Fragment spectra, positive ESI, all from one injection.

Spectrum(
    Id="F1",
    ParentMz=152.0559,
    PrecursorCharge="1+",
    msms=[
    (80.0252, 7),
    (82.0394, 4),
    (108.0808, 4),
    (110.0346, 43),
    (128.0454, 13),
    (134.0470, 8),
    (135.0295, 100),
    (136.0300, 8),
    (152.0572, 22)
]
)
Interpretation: Composition C5H6N5O+; not identified further. Likely class: Imidazopyrimidines. Confidence 1.00. It comes off at 23 s.
Peak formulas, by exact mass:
- 152.0572 = C5H6N5O+ (precursor)
- 135.0295 = C5H3N4O+ (NH3 lost)
- 110.0346 = C4H4N3O+ (CH2N2 lost)
- 82.0394 = C3H4N3+ (C2H2N2O lost)

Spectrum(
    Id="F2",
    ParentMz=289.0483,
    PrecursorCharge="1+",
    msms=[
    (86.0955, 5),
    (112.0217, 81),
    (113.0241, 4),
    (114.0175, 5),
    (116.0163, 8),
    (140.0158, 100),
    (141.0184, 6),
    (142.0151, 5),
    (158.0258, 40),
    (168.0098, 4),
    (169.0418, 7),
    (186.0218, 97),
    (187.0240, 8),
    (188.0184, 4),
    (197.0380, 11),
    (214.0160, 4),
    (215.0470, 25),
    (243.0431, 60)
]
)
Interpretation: Likely formula C10H12N2O6S ([M+H]+, ion C10H13N2O6S+). Likely class: Carboxylic acids and derivatives. Confidence 0.91. It comes off at 27 s.
Peak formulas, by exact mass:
- 243.0431 = C9H11N2O4S+ (CH2O2 lost)
- 215.0470 = C8H11N2O3S+ (C2H2O3 lost)
- 214.0160 = C8H8NO4S+ (C2H5NO2 lost)
- 197.0380 = C8H9N2O2S+ (C2H4O4 lost)
- 188.0184 = C6H6NO6+ (C4H7NS lost)
- 186.0218 = C7H8NO3S+ (C3H5NO3 lost)
- 169.0418 = C7H9N2OS+ (C3H4O5 lost)
- 168.0098 = C7H6NO2S+ (C3H7NO4 lost)
- 158.0258 = C6H8NO2S+ (C4H5NO4 lost)
- 140.0158 = C6H6NOS+ (C4H7NO5 lost)
- 116.0163 = C4H6NOS+ (C6H7NO5 lost)
- 114.0175 = C4H4NO3+ (C6H9NO3S lost)
- 112.0217 = C5H6NS+ (C5H7NO6 lost)

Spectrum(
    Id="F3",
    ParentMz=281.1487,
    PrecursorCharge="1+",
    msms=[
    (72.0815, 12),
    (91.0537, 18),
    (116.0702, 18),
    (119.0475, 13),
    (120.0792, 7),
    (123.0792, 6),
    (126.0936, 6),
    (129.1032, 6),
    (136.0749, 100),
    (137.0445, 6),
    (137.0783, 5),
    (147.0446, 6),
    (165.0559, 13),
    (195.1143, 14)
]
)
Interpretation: Formula C14H20N2O4, ion [M+H]+. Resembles Tyrosyl-Valine (NC(Cc1ccc(O)cc1)C(=O)NC(C(=O)O)C(C)C) but not peak for peak; possibly an isomer. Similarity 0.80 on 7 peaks. It comes off at 37 s.
Peak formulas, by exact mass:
- 165.0559 = C12H7N+•
- 136.0749 = C8H10NO+ (C6H11NO3 lost)
- 123.0792 = C8H11O+ (C6H10N2O3 lost)
- 119.0475 = C8H7O+ (C6H14N2O3 lost)
- 116.0702 = C5H10NO2+ (C9H11NO2 lost)
- 91.0537 = C7H7+ (C7H14N2O4 lost)
- 72.0815 = C4H10N+

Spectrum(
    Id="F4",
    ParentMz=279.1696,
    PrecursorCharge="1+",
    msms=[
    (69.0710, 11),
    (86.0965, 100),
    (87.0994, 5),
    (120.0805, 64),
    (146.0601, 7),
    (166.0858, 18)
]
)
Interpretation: H-Leu-Phe-OH, C15H22N2O3, [M+H]+, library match (level 2). SMILES c1cccc(CC(NC(=O)C(N)CC(C)C)C(=O)O)c1 Regioisomers cannot be ruled out by MS2. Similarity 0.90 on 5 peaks. It comes off at 199 s.
Peak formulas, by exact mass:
- 166.0858 = C9H12NO2+ (C6H11NO lost)
- 120.0805 = C8H10N+ (C7H13NO3 lost)
- 86.0965 = C5H12N+ (C10H11NO3 lost)

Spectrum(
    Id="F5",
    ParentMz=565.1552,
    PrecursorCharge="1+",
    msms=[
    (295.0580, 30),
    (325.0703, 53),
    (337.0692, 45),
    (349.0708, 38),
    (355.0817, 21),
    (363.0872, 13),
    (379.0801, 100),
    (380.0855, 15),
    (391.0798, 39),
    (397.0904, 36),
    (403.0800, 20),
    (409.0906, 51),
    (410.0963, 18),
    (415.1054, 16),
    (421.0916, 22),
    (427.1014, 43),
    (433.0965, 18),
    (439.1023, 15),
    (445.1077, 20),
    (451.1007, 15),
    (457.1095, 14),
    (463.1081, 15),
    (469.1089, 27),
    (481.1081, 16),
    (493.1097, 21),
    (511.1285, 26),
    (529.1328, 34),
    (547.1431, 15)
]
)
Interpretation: Isoschaftoside, C26H28O14, [M+H]+, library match (level 2). SMILES c12c(O)c(C3OCC(O)C(O)C3O)c(O)c(C3OC(CO)C(O)C(O)C3O)c1oc(-c1ccc(O)cc1)cc2=O Alternative with the same formula: Schaftoside (O=c1cc(-c2ccc(O)cc2)oc2c(C3OCC(O)C(O)C3O)c(O)c(C3OC(CO)C(O)C(O)C3O)c(O)c12). It comes off at 206 s.
Peak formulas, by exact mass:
- 547.1431 = C26H27O13+ (H2O lost)
- 529.1328 = C26H25O12+ (2 H2O lost)
- 493.1097 = C26H21O10+ (H8O4 lost)
- 469.1089 = C24H21O10+ (C2H8O4 lost)
- 463.1081 = C18H23O14+ (C8H6 lost)
- 457.1095 = C23H21O10+ (C3H8O4 lost)
- 451.1007 = C24H19O9+ (C2H10O5 lost)
- 445.1077 = C22H21O10+ (C4H8O4 lost)
- 439.1023 = C23H19O9+ (C3H10O5 lost)
- 433.0965 = C17H21O13+ (C9H8O lost)
- 427.1014 = C22H19O9+ (C4H10O5 lost)
- 421.0916 = C23H17O8+ (C3H12O6 lost)
- 403.0800 = C23H15O7+ (C3H14O7 lost)
- 397.0904 = C21H17O8+ (C5H12O6 lost)
- 355.0817 = C19H15O7+
- 337.0692 = C19H13O6+
- 325.0703 = C18H13O6+
- 295.0580 = C17H11O5+

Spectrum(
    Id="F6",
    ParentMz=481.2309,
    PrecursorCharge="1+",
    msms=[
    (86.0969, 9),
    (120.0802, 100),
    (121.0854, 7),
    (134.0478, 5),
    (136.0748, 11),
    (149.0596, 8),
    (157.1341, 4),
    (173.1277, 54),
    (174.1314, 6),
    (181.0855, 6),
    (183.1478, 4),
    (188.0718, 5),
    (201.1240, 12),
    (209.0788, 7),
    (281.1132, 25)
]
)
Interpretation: Likely formula C22H32N4O8 ([M+H]+, ion C22H33N4O8+). Confidence 0.95. It comes off at 219 s.
Peak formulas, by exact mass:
- 281.1132 = C13H17N2O5+
- 201.1240 = C9H17N2O3+
- 183.1478 = C10H19N2O+
- 181.0855 = C10H13O3+
- 173.1277 = C8H17N2O2+
- 157.1341 = C8H17N2O+
- 149.0596 = C9H9O2+
- 136.0748 = C8H10NO+
- 120.0802 = C8H10N+
- 86.0969 = C5H12N+
Chance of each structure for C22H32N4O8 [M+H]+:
- 15% CC(C)CC(NC(=O)C(N)CO)C(=O)NC(Cc1ccccc1)C(=O)NC(CC(=O)O)C(=O)O (in silico)
- 6% CCC(C)C(NC(=O)C(N)CO)C(=O)NC(Cc1ccccc1)C(=O)NC(CC(=O)O)C(=O)O (in silico)
- 79% none of these

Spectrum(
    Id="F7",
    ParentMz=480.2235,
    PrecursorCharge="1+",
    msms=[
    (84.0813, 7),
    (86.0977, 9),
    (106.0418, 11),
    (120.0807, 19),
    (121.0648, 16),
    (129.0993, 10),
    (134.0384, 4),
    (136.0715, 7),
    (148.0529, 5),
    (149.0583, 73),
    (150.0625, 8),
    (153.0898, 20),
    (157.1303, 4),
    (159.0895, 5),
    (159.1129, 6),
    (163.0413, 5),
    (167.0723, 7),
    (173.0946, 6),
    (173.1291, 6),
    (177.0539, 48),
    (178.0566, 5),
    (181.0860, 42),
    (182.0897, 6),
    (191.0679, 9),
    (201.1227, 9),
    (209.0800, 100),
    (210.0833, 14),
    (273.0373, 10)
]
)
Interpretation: Likely formula C24H30O9 ([M+NH4]+, ion C24H34NO9+). Confidence 0.93. It comes off at 221 s.
Peak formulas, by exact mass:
- 209.0800 = C11H13O4+
- 181.0860 = C10H13O3+
- 177.0539 = C10H9O3+
- 173.0946 = C12H13O+
- 153.0898 = C9H13O2+
- 149.0583 = C9H9O2+
- 121.0648 = C8H9O+
- 106.0418 = C7H6O+•

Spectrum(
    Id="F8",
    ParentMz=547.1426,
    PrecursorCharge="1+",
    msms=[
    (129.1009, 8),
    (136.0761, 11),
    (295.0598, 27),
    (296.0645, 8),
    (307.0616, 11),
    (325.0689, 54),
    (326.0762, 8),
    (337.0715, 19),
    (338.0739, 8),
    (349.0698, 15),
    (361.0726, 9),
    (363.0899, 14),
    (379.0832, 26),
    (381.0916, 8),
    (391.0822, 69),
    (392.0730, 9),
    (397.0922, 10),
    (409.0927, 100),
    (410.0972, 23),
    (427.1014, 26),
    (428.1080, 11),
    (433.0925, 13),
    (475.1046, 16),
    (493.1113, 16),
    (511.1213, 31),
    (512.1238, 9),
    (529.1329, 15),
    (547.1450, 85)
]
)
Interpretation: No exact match. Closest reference: Isoschaftoside, O=c1cc(-c2ccc(O)cc2)oc2c(C3OC(CO)C(O)C(O)C3O)c(O)c(C3OCC(O)C(O)C3O)c(O)c12 ([M+H]+ 565.1552), shifted by -18.0106 (-H2O). Ion formula C26H27O13+. Likely change: water lost: an anhydro form, or an in-source dehydration ion of the same compound. Treat the relationship as a lead only. It comes off at 231 s.
Peak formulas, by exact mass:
- 547.1450 = C26H27O13+ (precursor)
- 529.1329 = C26H25O12+ (H2O lost)
- 511.1213 = C26H23O11+ (2 H2O lost)
- 493.1113 = C26H21O10+ (3 H2O lost)
- 428.1080 = C22H20O9+•
- 427.1014 = C22H19O9+ (C4H8O4 lost)
- 409.0927 = C22H17O8+ (C4H10O5 lost)
- 397.0922 = C21H17O8+ (C5H10O5 lost)
- 379.0832 = C14H19O12+ (C12H8O lost)
- 363.0899 = C14H19O11+ (C12H8O2 lost)
- 361.0726 = C14H17O11+ (C12H10O2 lost)
- 349.0698 = C20H13O6+ (C6H14O7 lost)
- 337.0715 = C19H13O6+
- 325.0689 = C18H13O6+
- 295.0598 = C17H11O5+

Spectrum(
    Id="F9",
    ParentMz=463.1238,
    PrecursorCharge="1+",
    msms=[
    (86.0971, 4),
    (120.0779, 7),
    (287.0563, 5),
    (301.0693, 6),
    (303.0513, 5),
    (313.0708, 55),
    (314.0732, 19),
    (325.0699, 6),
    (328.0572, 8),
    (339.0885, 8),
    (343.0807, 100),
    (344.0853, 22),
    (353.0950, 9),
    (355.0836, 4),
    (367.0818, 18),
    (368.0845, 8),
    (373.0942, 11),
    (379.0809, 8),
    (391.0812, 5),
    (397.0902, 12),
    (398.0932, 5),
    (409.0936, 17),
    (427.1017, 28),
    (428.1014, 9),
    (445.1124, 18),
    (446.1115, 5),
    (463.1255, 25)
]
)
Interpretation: Composition C22H23O11+; not identified further. Likely class: Flavonoids. Confidence 1.00. It comes off at 232 s.
Peak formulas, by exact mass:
- 463.1255 = C22H23O11+ (precursor)
- 445.1124 = C22H21O10+ (H2O lost)
- 427.1017 = C22H19O9+ (2 H2O lost)
- 397.0902 = C21H17O8+ (CH6O3 lost)
- 391.0812 = C22H15O7+ (H8O4 lost)
- 379.0809 = C21H15O7+ (CH8O4 lost)
- 367.0818 = C20H15O7+ (C2H8O4 lost)
- 343.0807 = C18H15O7+ (C4H8O4 lost)
- 325.0699 = C18H13O6+ (C4H10O5 lost)
- 313.0708 = C17H13O6+ (C5H10O5 lost)
- 301.0693 = C16H13O6+ (C6H10O5 lost)

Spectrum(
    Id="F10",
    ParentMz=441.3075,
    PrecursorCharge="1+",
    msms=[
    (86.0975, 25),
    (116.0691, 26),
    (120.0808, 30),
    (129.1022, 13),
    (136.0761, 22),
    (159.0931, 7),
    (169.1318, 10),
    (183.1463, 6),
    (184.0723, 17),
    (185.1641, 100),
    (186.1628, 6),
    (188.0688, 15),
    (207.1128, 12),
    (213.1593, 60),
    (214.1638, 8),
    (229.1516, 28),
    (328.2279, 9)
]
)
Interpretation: Likely formula C22H40N4O5 ([M+H]+, ion C22H41N4O5+). Confidence 0.95. It comes off at 242 s.
Peak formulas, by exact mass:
- 328.2279 = C21H30NO2+ (CH11N3O3 lost)
- 213.1593 = C11H21N2O2+
- 207.1128 = C11H15N2O2+
- 185.1641 = C10H21N2O+
- 169.1318 = C9H17N2O+
- 136.0761 = C8H10NO+
- 129.1022 = C6H13N2O+
- 120.0808 = C8H10N+

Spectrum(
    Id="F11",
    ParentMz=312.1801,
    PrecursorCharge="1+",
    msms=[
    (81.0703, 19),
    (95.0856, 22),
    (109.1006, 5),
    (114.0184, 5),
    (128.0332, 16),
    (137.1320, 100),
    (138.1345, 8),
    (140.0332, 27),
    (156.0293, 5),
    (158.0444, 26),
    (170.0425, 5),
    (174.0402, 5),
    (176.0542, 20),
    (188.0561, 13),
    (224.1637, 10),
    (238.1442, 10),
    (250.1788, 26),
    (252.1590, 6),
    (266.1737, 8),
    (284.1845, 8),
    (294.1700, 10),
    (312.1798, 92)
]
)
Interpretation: Likely formula C16H25NO5 ([M+H]+, ion C16H26NO5+). Confidence 0.76. It comes off at 258 s.
Peak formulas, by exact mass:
- 312.1798 = C16H26NO5+ (precursor)
- 294.1700 = C16H24NO4+ (H2O lost)
- 284.1845 = C15H26NO4+ (CO lost)
- 266.1737 = C15H24NO3+ (CH2O2 lost)
- 252.1590 = C14H22NO3+ (C2H4O2 lost)
- 250.1788 = C15H24NO2+ (CH2O3 lost)
- 238.1442 = C13H20NO3+ (C3H6O2 lost)
- 224.1637 = C13H22NO2+ (C3H4O3 lost)
- 188.0561 = C7H10NO5+ (C9H16 lost)
- 176.0542 = C6H10NO5+ (C10H16 lost)
- 174.0402 = C6H8NO5+ (C10H18 lost)
- 158.0444 = C6H8NO4+ (C10H18O lost)
- 156.0293 = C6H6NO4+ (C10H20O lost)
- 140.0332 = C6H6NO3+ (C10H20O2 lost)
- 137.1320 = C10H17+ (C6H9NO5 lost)
- 128.0332 = C5H6NO3+ (C11H20O2 lost)
- 114.0184 = C4H4NO3+ (C12H22O2 lost)
- 109.1006 = C8H13+
- 95.0856 = C7H11+
- 81.0703 = C6H9+

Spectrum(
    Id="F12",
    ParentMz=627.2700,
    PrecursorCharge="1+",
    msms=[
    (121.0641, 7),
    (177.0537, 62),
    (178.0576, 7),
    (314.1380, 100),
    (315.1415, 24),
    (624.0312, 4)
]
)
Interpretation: Composition C36H39N2O8+; not identified further. Likely class: Phenols. Confidence 1.00. It comes off at 266 s.
Peak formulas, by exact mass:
- 314.1380 = C18H20NO4+
- 177.0537 = C10H9O3+
- 121.0641 = C8H9O+

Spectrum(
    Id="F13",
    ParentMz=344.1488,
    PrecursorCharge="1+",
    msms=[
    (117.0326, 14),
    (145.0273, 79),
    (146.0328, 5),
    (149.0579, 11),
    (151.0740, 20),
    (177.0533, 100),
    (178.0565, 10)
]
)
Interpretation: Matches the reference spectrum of n-feruloyl-3-methoxytyramine. Formula C19H21NO5, ion [M+H]+, structure COc1cc(C=CC(O)=NCCc2ccc(O)c(OC)c2)ccc1O. It comes off at 271 s.
Peak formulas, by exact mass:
- 177.0533 = C10H9O3+ (C9H13NO2 lost)
- 151.0740 = C9H11O2+ (C10H11NO3 lost)
- 149.0579 = C9H9O2+ (C10H13NO3 lost)
- 145.0273 = C9H5O2+ (C10H17NO3 lost)
- 117.0326 = C8H5O+

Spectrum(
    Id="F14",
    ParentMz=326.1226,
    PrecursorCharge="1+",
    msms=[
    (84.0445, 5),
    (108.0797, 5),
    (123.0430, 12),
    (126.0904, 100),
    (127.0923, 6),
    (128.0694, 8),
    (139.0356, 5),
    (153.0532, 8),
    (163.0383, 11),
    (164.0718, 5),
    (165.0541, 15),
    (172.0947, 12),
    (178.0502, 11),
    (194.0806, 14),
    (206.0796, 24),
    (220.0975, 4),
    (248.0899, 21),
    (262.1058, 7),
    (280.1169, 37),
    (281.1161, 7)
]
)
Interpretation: Composition C15H20NO7+; not identified further. Confidence 0.96. It comes off at 277 s.
Peak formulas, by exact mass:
- 280.1169 = C14H18NO5+ (CH2O2 lost)
- 262.1058 = C14H16NO4+ (CH2O2 + H2O lost)
- 248.0899 = C13H14NO4+ (C2H6O3 lost)
- 220.0975 = C12H14NO3+ (C3H6O4 lost)
- 206.0796 = C11H12NO3+ (C4H8O4 lost)
- 194.0806 = C10H12NO3+ (C5H8O4 lost)
- 178.0502 = C9H8NO3+ (C6H12O4 lost)
- 165.0541 = C9H9O3+ (C6H11NO4 lost)
- 163.0383 = C9H7O3+ (C6H13NO4 lost)
- 153.0532 = C8H9O3+ (C7H11NO4 lost)
- 128.0694 = C6H10NO2+ (C9H10O5 lost)
- 126.0904 = C7H12NO+
- 123.0430 = C7H7O2+
- 108.0797 = C7H10N+
- 84.0445 = C4H6NO+

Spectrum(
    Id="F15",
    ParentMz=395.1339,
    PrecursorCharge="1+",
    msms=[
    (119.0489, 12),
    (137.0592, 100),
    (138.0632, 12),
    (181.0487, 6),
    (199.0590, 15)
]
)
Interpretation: Likely formula C19H22O9 ([M+H]+, ion C19H23O9+). Confidence 0.97. It comes off at 286 s.
Peak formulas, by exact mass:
- 199.0590 = C9H11O5+ (C10H12O4 lost)
- 181.0487 = C9H9O4+
- 137.0592 = C8H9O2+
- 119.0489 = C8H7O+

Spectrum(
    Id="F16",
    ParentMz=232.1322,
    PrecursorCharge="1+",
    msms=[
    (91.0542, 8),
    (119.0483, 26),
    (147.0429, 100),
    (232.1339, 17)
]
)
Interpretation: Composition C14H18NO2+; not identified further. Confidence 1.00. It comes off at 289 s.
Peak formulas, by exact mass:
- 232.1339 = C14H18NO2+ (precursor)
- 147.0429 = C9H7O2+ (C5H11N lost)
- 119.0483 = C8H7O+ (C6H11NO lost)
- 91.0542 = C7H7+ (C7H11NO2 lost)

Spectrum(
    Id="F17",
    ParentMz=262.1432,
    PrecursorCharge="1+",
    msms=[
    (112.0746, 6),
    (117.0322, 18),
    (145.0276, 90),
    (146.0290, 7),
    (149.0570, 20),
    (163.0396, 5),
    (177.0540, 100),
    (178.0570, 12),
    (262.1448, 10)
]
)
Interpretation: Composition C15H20NO3+; not identified further. Confidence 1.00. It comes off at 289 s.
Peak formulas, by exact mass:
- 262.1448 = C15H20NO3+ (precursor)
- 177.0540 = C10H9O3+ (C5H11N lost)
- 145.0276 = C9H5O2+ (C6H15NO lost)
- 117.0322 = C8H5O+ (C7H15NO2 lost)
- 112.0746 = C6H10NO+ (C9H10O2 lost)

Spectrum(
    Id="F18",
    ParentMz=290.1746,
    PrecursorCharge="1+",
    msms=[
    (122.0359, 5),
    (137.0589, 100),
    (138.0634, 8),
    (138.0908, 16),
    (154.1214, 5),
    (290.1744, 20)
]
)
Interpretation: Composition C17H24NO3+; not identified further. Confidence 0.99. It comes off at 310 s.
Peak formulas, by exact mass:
- 290.1744 = C17H24NO3+ (precursor)
- 154.1214 = C9H16NO+ (C8H8O2 lost)
- 138.0908 = C8H12NO+ (C9H12O2 lost)
- 137.0589 = C8H9O2+ (C9H15NO lost)

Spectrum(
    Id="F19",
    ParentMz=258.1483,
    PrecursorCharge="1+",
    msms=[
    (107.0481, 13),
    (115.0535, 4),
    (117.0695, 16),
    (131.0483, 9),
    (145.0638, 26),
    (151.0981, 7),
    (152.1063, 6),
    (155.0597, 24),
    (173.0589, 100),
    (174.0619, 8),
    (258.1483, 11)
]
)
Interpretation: Composition C16H20NO2+; not identified further. Confidence 1.00. It comes off at 313 s.
Peak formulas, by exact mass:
- 258.1483 = C16H20NO2+ (precursor)
- 173.0589 = C11H9O2+ (C5H11N lost)
- 152.1063 = C9H14NO+ (C7H6O lost)
- 145.0638 = C10H9O+ (C6H11NO lost)
- 131.0483 = C9H7O+ (C7H13NO lost)
- 117.0695 = C9H9+ (C7H11NO2 lost)
- 115.0535 = C9H7+ (C7H13NO2 lost)
- 107.0481 = C7H7O+ (C9H13NO lost)

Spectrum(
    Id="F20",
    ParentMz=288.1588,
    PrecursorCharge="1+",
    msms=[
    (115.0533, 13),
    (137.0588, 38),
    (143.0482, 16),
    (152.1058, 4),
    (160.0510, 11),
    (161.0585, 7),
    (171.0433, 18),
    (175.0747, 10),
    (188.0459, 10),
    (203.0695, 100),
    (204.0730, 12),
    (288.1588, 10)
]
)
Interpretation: Composition C17H22NO3+; not identified further. Confidence 1.00. It comes off at 318 s.
Peak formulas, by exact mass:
- 288.1588 = C17H22NO3+ (precursor)
- 203.0695 = C12H11O3+ (C5H11N lost)
- 188.0459 = C11H8O3+•
- 175.0747 = C11H11O2+ (C6H11NO lost)
- 171.0433 = C11H7O2+ (C6H15NO lost)
- 161.0585 = C10H9O2+ (C7H13NO lost)
- 160.0510 = C10H8O2+•
- 152.1058 = C9H14NO+ (C8H8O2 lost)
- 143.0482 = C10H7O+ (C7H15NO2 lost)
- 137.0588 = C8H9O2+ (C9H13NO lost)
- 115.0533 = C9H7+ (C8H15NO3 lost)

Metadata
Source given for the study: food metagenome
Mass spectrometer: maXis
This injection: material: Palm_hearts_cooked_assume_fat_not_added_in_cooking; method: C18 reverse phase UHPLC, ESI positive, Bruker maXis impact HD; extract: ethanol-water (19:1); setting: solid material, frozen; food category: food_source_plant
Data set: GFOP - Food - Beverage - Data set 1
MassIVE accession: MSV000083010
